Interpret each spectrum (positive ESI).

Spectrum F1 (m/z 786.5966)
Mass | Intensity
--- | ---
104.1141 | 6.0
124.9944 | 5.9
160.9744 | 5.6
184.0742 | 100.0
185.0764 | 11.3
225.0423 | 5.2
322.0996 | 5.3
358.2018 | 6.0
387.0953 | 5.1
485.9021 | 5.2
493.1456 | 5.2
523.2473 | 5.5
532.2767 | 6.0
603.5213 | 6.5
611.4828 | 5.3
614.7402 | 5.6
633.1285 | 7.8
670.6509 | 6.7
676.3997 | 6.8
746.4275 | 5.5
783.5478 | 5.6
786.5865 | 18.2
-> The ion is C44H85NO8P+. Class: Glycerophospholipids. RT 10.6 min.
Peak assignments: 184.0742 C12H10NO+ | 358.2018 C21H28NO4+

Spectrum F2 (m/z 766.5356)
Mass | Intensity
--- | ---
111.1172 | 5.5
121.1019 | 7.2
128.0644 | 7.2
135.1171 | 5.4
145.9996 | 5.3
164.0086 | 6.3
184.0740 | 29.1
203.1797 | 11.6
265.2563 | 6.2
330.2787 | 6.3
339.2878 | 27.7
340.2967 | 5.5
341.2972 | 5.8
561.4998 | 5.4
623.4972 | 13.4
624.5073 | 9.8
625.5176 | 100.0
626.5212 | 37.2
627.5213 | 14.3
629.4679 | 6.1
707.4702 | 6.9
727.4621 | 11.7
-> The ion is C43H77NO8P+. Class: Glycerophospholipids. RT 13.3 min.
Peak assignments: 111.1172 C8H15+ | 121.1019 C9H13+ | 135.1171 C10H15+ | 145.9996 C4H5NO3P+ | 203.1797 C15H23+ | 330.2787 C22H36NO+ | 339.2878 C21H39O3+ | 340.2967 C24H38N+ | 624.5073 C37H71NO4P+ | 625.5176 C41H69O4+ | 629.4679 C39H66O4P+

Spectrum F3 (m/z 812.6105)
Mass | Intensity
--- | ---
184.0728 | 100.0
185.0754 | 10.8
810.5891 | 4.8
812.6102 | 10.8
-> PC 38:3, C46H86NO8P, [M+H]+; phosphatidylcholine by its class-specific fragments. Sum composition; the individual chains are not resolved. RT 12.5 min.
Peak assignments: 184.0728 C5H15NO4P+ | 812.6102 precursor

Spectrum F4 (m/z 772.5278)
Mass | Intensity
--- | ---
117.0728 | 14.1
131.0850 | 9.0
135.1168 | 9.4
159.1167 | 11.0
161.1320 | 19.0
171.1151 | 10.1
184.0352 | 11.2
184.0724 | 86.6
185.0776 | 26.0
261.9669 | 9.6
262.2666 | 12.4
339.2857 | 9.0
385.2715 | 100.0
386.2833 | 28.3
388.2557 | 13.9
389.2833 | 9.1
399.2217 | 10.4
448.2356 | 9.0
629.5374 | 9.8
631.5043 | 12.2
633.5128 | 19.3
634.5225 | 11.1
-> The ion is C45H75NO7P+. Class: Glycerophospholipids. RT 13.0 min.
Peak assignments: 131.0850 C10H11+ | 135.1168 C10H15+ | 159.1167 C12H15+ | 161.1320 C12H17+ | 171.1151 C13H15+ | 184.0352 C4H11NO5P+ | 184.0724 C5H15NO4P+ | 339.2857 C21H39O3+ | 389.2833 C28H37O+

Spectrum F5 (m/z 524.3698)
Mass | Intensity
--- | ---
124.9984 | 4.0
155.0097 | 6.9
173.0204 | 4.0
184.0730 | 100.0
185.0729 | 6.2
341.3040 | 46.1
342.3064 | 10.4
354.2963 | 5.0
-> The ion is C26H55NO7P+. Class: Glycerophospholipids. RT 9.3 min.
Peak assignments: 124.9984 C2H6O4P+ | 155.0097 C3H8O5P+ | 184.0730 C5H15NO4P+ | 341.3040 C21H41O3+ | 354.2963 C21H40NO3+

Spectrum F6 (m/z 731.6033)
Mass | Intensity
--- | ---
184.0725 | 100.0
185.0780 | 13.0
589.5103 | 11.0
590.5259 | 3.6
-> The ion is C41H84N2O6P+. Class: Sphingolipids. RT 13.5 min.
Peak assignments: 184.0725 C5H15NO4P+

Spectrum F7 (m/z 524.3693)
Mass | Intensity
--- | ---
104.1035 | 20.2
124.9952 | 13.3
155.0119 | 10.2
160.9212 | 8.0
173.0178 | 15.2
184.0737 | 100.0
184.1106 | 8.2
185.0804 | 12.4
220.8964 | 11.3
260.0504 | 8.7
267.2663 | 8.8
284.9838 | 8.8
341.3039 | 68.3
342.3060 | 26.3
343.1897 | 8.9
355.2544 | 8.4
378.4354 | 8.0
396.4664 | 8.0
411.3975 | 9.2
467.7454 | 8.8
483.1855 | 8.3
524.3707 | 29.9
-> The ion is C26H55NO7P+. Class: Glycerophospholipids. RT 9.7 min.
Peak assignments: 184.1106 C13H14N+ | 185.0804 C9H13O4+ | 267.2663 C18H35O+ | 341.3039 C21H41O3+ | 524.3707 precursor

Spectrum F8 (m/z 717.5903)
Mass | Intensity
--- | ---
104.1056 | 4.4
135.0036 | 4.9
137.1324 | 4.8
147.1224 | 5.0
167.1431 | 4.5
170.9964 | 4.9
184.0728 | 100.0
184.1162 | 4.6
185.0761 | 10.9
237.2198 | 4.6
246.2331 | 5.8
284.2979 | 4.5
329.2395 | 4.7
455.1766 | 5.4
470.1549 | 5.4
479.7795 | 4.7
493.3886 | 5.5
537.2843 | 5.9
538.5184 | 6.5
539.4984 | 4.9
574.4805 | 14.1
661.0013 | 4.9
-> Fragments are those of a sphingomyelin. Mass fits SM 35:1;O2, C40H81N2O6P, as [M+H]+. Only the total of carbons and double bonds is known. RT 13.0 min.
Peak assignments: 104.1056 C5H14NO+ | 137.1324 C10H17+ | 167.1431 C11H19O+ | 184.0728 C5H15NO4P+ | 237.2198 C16H29O+ | 538.5184 C34H68NO3+

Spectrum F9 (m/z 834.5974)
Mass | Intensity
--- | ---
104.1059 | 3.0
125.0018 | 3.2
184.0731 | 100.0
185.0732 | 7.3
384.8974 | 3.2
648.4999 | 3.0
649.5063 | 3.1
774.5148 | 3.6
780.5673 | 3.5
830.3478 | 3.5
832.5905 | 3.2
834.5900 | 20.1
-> PC 40:6, C48H84NO8P, [M+H]+; phosphatidylcholine by its class-specific fragments. Only the total of carbons and double bonds is known. RT 13.8 min.
Peak assignments: 184.0731 C5H15NO4P+ | 834.5900 precursor

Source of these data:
Species: Mus musculus
Acquired on: maXis
Preparation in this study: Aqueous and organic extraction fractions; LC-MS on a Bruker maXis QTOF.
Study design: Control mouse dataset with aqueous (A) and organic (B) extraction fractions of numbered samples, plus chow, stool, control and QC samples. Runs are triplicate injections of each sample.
This injection: extract: aqueous
Study: Mouse dataset
